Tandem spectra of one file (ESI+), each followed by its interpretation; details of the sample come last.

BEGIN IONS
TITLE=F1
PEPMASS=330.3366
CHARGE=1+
244.0910 30
172.1128 165
152.9008 180
145.1003 56
144.0893 154
109.1024 228
107.0860 60 C8H11+
107.0500 66
91.0539 64
89.0786 93
88.0777 41
81.0687 323
77.0379 76
74.0618 42
70.0651 999
57.0695 644 C4H9+
56.9644 125
56.0495 198
END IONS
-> The ion is C20H44NO2+. Likely class: Fatty Acyls. (p = 0.98). RT = 1.5 min

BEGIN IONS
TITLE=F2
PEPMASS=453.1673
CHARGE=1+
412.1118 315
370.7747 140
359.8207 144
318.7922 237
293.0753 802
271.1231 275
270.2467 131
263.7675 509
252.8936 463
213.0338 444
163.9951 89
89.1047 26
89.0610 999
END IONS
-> Unassigned. RT = 1.7 min

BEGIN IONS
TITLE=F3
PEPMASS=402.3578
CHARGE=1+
356.3198 42
328.0068 202
283.2631 999 C18H35O2+ loss of C5H13NO2
212.9936 117
212.0820 231
198.9362 105
185.0391 42
145.1049 72
95.0866 33
85.1011 94 C6H13+
81.0702 73 C6H9+
73.0275 123 C3H5O2+
71.0856 364 C5H11+
69.0701 331 C5H9+
57.0703 559 C4H9+
END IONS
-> The ion is C23H48NO4+. (p = 0.99). RT = 2.3 min

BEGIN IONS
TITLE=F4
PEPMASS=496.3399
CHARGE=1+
496.3352 391 precursor
479.3387 47
478.3318 177
385.1663 139
365.0902 42
363.0689 44
327.2066 69
293.1687 31
184.0738 999 C5H15NO4P+
177.1131 142
170.0785 96
166.0605 53
105.1105 123
104.1068 698 C5H14NO+
86.0963 159 C5H12N+
57.0331 140 C3H5O+
END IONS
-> [M+H]+ of LPC 16:0, C24H50NO7P (rule-based lipid annotation). RT = 2.4 min

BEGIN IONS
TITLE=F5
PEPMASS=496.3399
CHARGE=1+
438.2346 59
362.2646 122
321.1300 116
313.2737 52 C19H37O3+ loss of C5H14NO4P
288.1509 44
287.0179 69
236.1470 46
185.0775 89
184.0720 999 C5H15NO4P+
166.0611 106
144.1237 43
124.9983 83
109.1022 39
105.1078 139
104.1071 704 C5H14NO+
86.0965 684 C5H12N+
71.0872 59
60.0819 140
END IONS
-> LPC 16:0, C24H50NO7P, [M+H]+; lysophosphatidylcholine by its class-specific fragments. RT = 2.4 min

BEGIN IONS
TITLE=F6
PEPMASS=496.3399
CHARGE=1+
294.8251 47
263.0023 90
168.0616 158
144.9386 66
137.9858 34
124.9997 388 C2H6O4P+
105.1100 75
104.1059 944 C5H14NO+
103.0752 80
98.9850 144
86.0965 999 C5H12N+
80.9724 112
71.0850 230
71.0723 372
68.0584 91
60.0813 799 C3H10N+
57.0688 157
57.0331 188
END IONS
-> Tentative: LPC 16:0 (C24H50NO7P, [M+H]+). The spectrum gives chain length, not branching or attachment site. Compound class: lysophosphatidylcholine. RT = 2.4 min

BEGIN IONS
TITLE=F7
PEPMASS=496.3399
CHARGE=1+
452.2168 110
382.1193 79
375.2034 55
342.7388 90
333.7892 145
333.1535 90
185.0732 112
184.0745 913 C12H10NO+
166.0634 127 C5H13NO3P+
139.0631 182 C7H9NO2+•
125.0004 80 C2H6O4P+
104.1081 999
98.9816 135
86.0955 343 C5H12N+
71.0721 294
70.0636 179
60.0818 145
58.0653 89 C3H8N+
END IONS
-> LPC 16:0, C24H50NO7P, [M+H]+; lysophosphatidylcholine by its class-specific fragments. RT = 2.4 min

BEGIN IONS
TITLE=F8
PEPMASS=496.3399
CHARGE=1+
369.0081 58
206.1073 34
185.0727 107
184.0723 161 C5H15NO4P+
183.1231 53
161.0224 126
124.9993 372 C2H6O4P+
123.0799 59
105.1038 66
104.1077 589 C5H14NO+
98.9836 248 H4O4P+
86.0965 999 C5H12N+
69.0706 48
60.0806 218 C3H10N+
60.0682 108
END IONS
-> C24H50NO7P, [M+H]+: LPC 16:0 or an isomer (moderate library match). The spectrum gives chain length, not branching or attachment site. Class: lysophosphatidylcholine. RT = 2.4 min

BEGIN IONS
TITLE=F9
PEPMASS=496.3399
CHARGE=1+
496.3409 390 precursor
483.0757 43
479.3330 68
478.3281 135 C24H49NO6P+ loss of H2O
478.1057 43
453.0721 61
418.2532 55
361.1722 42
352.1497 53
342.8564 125
270.2772 91 C17H36NO+
258.1095 207 C8H21NO6P+
185.0741 183
184.1018 70
184.0726 999 C5H15NO4P+
109.1024 74
104.1076 561 C5H14NO+
86.0939 156
END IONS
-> Lipid: LPC 16:0 (C24H50NO7P, [M+H]+). RT = 2.4 min

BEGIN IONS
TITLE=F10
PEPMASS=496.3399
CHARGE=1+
439.0739 117
438.2397 110
313.2741 166 C19H37O3+ loss of C5H14NO4P
268.0574 105
185.0810 82 C9H13O4+
184.0726 918 C5H15NO4P+
166.0618 127 C5H13NO3P+
163.0138 34
124.9974 137
123.0406 93
106.9562 108
105.1087 81
104.1069 511 C5H14NO+
100.1125 118 C6H14N+
87.1004 195
87.0418 40
86.0960 999 C5H12N+
60.0814 460 C3H10N+
END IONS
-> Fragments are those of a lysophosphatidylcholine. Mass fits LPC 16:0, C24H50NO7P, as [M+H]+. Branching and the place of the chain on the backbone are not determined. RT = 2.4 min

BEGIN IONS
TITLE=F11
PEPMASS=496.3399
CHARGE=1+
339.8677 44
334.7814 131
318.1721 151
317.9965 33
306.8146 50
298.1264 282
184.0688 153
124.9988 102 C2H6O4P+
104.1095 150
98.9833 33
86.0967 999 C5H12N+
80.9464 145
72.0887 241
60.0807 562 C3H10N+
57.0708 362
END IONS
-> The ion is C24H51NO7P+. Likely class: Glycerophospholipids. (p = 1.00). RT = 2.4 min

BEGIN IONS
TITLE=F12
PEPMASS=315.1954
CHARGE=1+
222.1322 261
193.0984 305
191.0859 305
181.0991 234
161.0935 236
155.0851 359 C12H11+ loss of C8H16O3
151.0509 336
144.0914 223
129.0687 210 C10H9+ loss of C10H18O3
128.0612 604 C10H8+•
119.0848 999 C9H11+ loss of C11H16O3
117.0681 245
95.0834 304
93.0678 302
91.0540 675 C7H7+
77.0389 328 C6H5+
67.0540 229 C5H7+
55.0521 229
END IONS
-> The ion is C20H27O3+. (p = 0.99). RT = 2.7 min

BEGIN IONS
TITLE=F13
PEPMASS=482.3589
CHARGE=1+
307.1347 44
283.1422 163
270.2785 272
184.0723 897 C5H15NO4P+
167.0715 155
166.0630 124
161.1317 119
124.9996 266 C2H6O4P+
104.1064 999 C5H14NO+
102.0900 249
87.0438 120
86.0965 407 C5H12N+
85.0997 112
71.0713 177
60.0793 115
58.0730 299
58.0657 229
57.0334 220
END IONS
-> Level 3: C24H52NO6P | [M+H]+ | LPC O-16:0 or isomer. Class: ether lysophosphatidylcholine. RT = 2.9 min

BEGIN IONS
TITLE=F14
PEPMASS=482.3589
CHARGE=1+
255.7309 104
233.8180 97
158.9708 224
139.1107 186 C9H15O+
129.0554 289 C6H9O3+
127.0044 47
124.9999 578 C2H6O4P+
112.0753 262 C6H10NO+
104.1081 516
98.9834 639 H4O4P+
86.0968 999 C5H12N+
84.0805 282 C5H10N+
80.9721 168
71.0712 208
71.0484 333 C4H7O+
61.0838 236
60.0809 489 C3H10N+
58.0652 482 C3H8N+
END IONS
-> The ion is C24H53NO6P+. Likely class: Glycerophospholipids. (p = 0.95). RT = 2.9 min

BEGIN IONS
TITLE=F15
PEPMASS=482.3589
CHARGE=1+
272.2932 31
270.2752 160
184.0737 71 C5H15NO4P+
176.0806 186
167.0673 98
166.9417 55
124.9995 265 C2H6O4P+
104.1063 999 C5H14NO+
86.0964 215 C5H12N+
71.0853 204 C5H11+
71.0741 61
60.0827 55
59.0490 104
57.0684 59
END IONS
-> [M+H]+ of C24H52NO6P. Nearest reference: LPC O-16:0; the fit is partial. The spectrum gives chain length, not branching or attachment site. (ether lysophosphatidylcholine). RT = 2.9 min

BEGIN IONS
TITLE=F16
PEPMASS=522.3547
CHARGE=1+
522.3524 170 precursor
505.3459 29
504.3427 48 C26H51NO6P+ loss of H2O
431.1051 21
423.1440 37
383.1250 29
339.2867 90
258.1064 30
186.0757 64
185.0769 107
184.0734 430 C5H15NO4P+
123.0416 45
104.1065 999 C5H14NO+
100.1129 121 C6H14N+
93.0683 48
89.0591 35
END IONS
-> Level 3: LPC 18:1 | C26H52NO7P | [M+H]+. The chain is known only by its carbons and double bonds. RT = 2.9 min

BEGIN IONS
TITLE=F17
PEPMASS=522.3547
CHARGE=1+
267.1056 43
198.9834 138
187.0012 195
185.0801 86 C9H13O4+
184.0730 891 C5H15NO4P+
166.0651 43 C12H8N+
105.1078 242
104.1072 823 C5H14NO+
89.0588 41
87.0459 48
86.0963 999 C5H12N+
66.0404 111
60.0819 486
END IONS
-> Lipid: LPC 18:1 (C26H52NO7P, [M+H]+). The chain is known only by its carbons and double bonds. RT = 2.9 min

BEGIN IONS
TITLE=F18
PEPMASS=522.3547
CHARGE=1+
240.0963 62
212.9700 151
212.1205 77
185.0771 199
184.0716 167
166.0625 109 C5H13NO3P+
125.0003 308 C2H6O4P+
104.1071 206 C5H14NO+
98.9840 55 H4O4P+
88.1029 149
86.0970 999 C5H12N+
80.9477 54
71.0751 71
60.0815 143 C3H10N+
58.0731 80
END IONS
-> The ion is C26H53NO7P+. Likely class: Glycerophospholipids. (p = 0.99). RT = 2.9 min

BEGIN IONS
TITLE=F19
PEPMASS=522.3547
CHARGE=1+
522.3546 818 precursor
507.3491 106
506.3606 26
504.3455 35
449.1928 27
441.7990 31
423.3459 49 C26H47O4+ loss of H6NO3P
271.2592 73
258.1092 41 C8H21NO6P+
236.1221 47
213.0403 55
198.0645 74
184.0743 599
141.1431 104
104.1064 999 C5H14NO+
91.0640 112
89.0609 67
60.0815 76 C3H10N+
END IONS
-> Lipid: LPC 18:1 (C26H52NO7P, [M+H]+). RT = 2.9 min

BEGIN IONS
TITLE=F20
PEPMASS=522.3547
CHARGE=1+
487.0930 175
375.1008 40
329.1662 63
327.1328 124
323.1813 80
184.0726 957 C5H15NO4P+
166.0639 131 C12H8N+
124.9998 498 C2H6O4P+
105.1100 113
105.0674 36
104.1066 999 C5H14NO+
90.9751 72
89.0592 63
87.0989 78
86.0944 85
61.0848 43
60.0815 366 C3H10N+
55.0560 219
END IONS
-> Lipid: LPC 18:1 (C26H52NO7P, [M+H]+). RT = 2.9 min

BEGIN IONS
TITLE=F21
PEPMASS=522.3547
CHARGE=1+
522.3513 190 precursor
507.3384 33
505.3434 124
505.1033 75
504.3436 106 C26H51NO6P+ loss of H2O
465.1325 43
273.0755 32
218.9788 36
187.1102 31
185.0732 73
184.0730 999 C5H15NO4P+
179.1168 43
133.0868 67
104.1061 412 C5H14NO+
89.0588 40
87.0439 63 C4H7O2+
73.0630 124
71.0841 113
END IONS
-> Level 3: LPC 18:1 | C26H52NO7P | [M+H]+. RT = 3.0 min

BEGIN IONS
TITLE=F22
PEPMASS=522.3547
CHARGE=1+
487.1237 79
389.2116 55
358.1821 73
350.9781 46
192.9615 65
186.0773 73
185.0722 53
184.0726 999 C5H15NO4P+
183.9551 87
181.0239 89
166.0600 211
124.9997 274 C2H6O4P+
105.1104 162
104.1068 769 C5H14NO+
89.0589 174
87.0993 98
86.0955 752 C5H12N+
60.0808 334 C3H10N+
END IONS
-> Lipid: LPC 18:1 (C26H52NO7P, [M+H]+). Double-bond position and branching are not determined. RT = 3.0 min

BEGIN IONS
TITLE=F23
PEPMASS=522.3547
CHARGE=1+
297.7620 43
184.0720 153 C5H15NO4P+
181.0997 75
176.1669 77
127.0054 74
125.0002 319 C2H6O4P+
104.1075 432 C5H14NO+
98.9833 36 H4O4P+
89.0591 150
86.0968 999 C5H12N+
83.0852 51 C6H11+
71.0729 83
70.0649 152 C4H8N+
69.0707 206 C5H9+
61.0774 113
60.0808 186 C3H10N+
57.0333 113 C3H5O+
56.0493 74 C3H6N+
END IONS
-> Level 3: C26H53NO7P | [M]+ | LPC 18:1 or isomer. Belongs to lysophosphatidylcholine. RT = 3.0 min

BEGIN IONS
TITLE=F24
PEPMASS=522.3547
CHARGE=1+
522.3538 324 precursor
506.3529 30
504.3425 130 C26H51NO6P+ loss of H2O
443.1860 47
435.2202 25
404.1383 86
395.1798 57
325.1823 134
258.1075 33
185.0783 177
184.0730 999 C5H15NO4P+
105.1104 120
104.1077 563 C5H14NO+
98.9195 97
89.0588 36
86.0966 196 C5H12N+
71.0482 56 C4H7O+
60.0803 141 C3H10N+
END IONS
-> Fragments are those of a lysophosphatidylcholine. Mass fits LPC 18:1, C26H52NO7P, as [M+H]+. The chain is known only by its carbons and double bonds. RT = 3.0 min

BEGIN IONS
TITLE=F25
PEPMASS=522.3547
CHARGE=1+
339.2838 39
186.0763 50
185.0813 28
184.0733 999 C5H15NO4P+
147.0568 30
136.9970 58
124.9997 100 C2H6O4P+
111.0786 37
109.0752 76
104.1064 434 C5H14NO+
87.1021 116
86.0964 307 C5H12N+
69.0695 79 C5H9+
68.0576 65
67.0548 71 C5H7+
60.0813 81 C3H10N+
END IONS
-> Lipid: LPC 18:1 (C26H52NO7P, [M+H]+). Double-bond position and branching are not determined. RT = 3.0 min

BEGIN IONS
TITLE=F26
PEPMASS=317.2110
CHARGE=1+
213.1257 210
200.1151 249
181.0980 202
170.1095 535 C13H14+•
167.0845 503 C13H11+ loss of C7H18O3
162.0972 271
147.1159 418 C11H15+ loss of C9H14O3
122.1031 902
121.1003 393 C9H13+ loss of C11H16O3
107.0847 999 C8H11+
105.0700 206 C8H9+
91.0544 268 C7H7+
88.0763 517
81.0699 635 C6H9+
79.0535 386 C6H7+
77.0376 338 C6H5+
69.0696 571 C5H9+
57.0685 343
END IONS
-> The ion is C20H29O3+. (p = 0.98). RT = 3.0 min.
Structure candidates for C20H28O3 [M+H]+, most likely first: hydroxyretinoate, CC(C=CC1=C(C)C(O)CCC1(C)C)=CC=CC(C)=CC(=O)O (23%) | Cinerin i, CC=CCC1=C(C)C(OC(=O)C2C(C=C(C)C)C2(C)C)CC1=O (10%) | CC(C=CC=C(C)C1C=C2C(C)(C)CCCC2(C)O1)=CC(=O)O (5%) | C=C1CCCC2C1(C)CCC(C)C2(C)C1C=C(C=O)CC(=O)O1 (4%) | other (58%)

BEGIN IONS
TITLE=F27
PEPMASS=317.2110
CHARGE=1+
175.1304 185
143.0851 197 C11H11+ loss of C9H18O3
141.0687 299 C11H9+ loss of C9H20O3
130.0795 127
128.0014 119
127.0586 122
107.0487 128 C7H7O+
103.0540 167 C8H7+
93.0713 267
91.0547 287 C7H7+
88.0751 339
81.0688 380 C6H9+
79.0545 999 C6H7+
78.0463 246 C6H6+•
77.0377 267 C6H5+
69.0685 386
67.0529 196
56.0473 377
END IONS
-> The ion is C20H29O3+. (p = 0.99). RT = 3.0 min.
Structure candidates, most likely first: 15-deoxy-PGJ2, CCCCCC=CC=C1C(=O)C=CC1CC=CCCCC(=O)O as [M+H]+ (6%) | PGI2, CCCCCC(O)C=CC1C(O)CC2OC(=CCCCC(=O)O)CC21 as [M+H-2H2O]+ (6%) | other (88%)

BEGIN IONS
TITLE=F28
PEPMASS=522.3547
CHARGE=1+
467.2135 26
415.1927 21
400.7603 36
348.1872 20
341.7777 58
326.3414 52 C21H44NO+ loss of C5H9O6P
301.8477 75
205.1911 60
200.0379 72
185.0729 128
184.0730 999 C5H15NO4P+
173.0750 44
171.1147 56
124.9962 110
104.1062 693 C5H14NO+
93.0677 22
86.0972 342 C5H12N+
55.0547 40
END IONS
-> Level 3: LPC 18:1 | C26H52NO7P | [M+H]+. RT = 3.0 min

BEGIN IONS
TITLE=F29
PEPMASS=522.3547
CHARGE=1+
238.0860 73
185.1302 94
184.0724 139 C5H15NO4P+
167.0663 98
166.0618 73 C5H13NO3P+
126.0036 88
124.9997 164 C2H6O4P+
121.1032 34
106.9862 28
104.1068 236 C5H14NO+
98.9831 339 H4O4P+
95.0832 41
86.0964 999 C5H12N+
71.0718 140
61.0092 124
60.0809 179 C3H10N+
55.0544 93 C4H7+
END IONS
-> The ion is C26H53NO7P+. Likely class: Glycerophospholipids. (p = 0.99). RT = 3.0 min

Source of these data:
Species: Tunicata
MS platform: 6545 Q-TOF LC/MS
Preparation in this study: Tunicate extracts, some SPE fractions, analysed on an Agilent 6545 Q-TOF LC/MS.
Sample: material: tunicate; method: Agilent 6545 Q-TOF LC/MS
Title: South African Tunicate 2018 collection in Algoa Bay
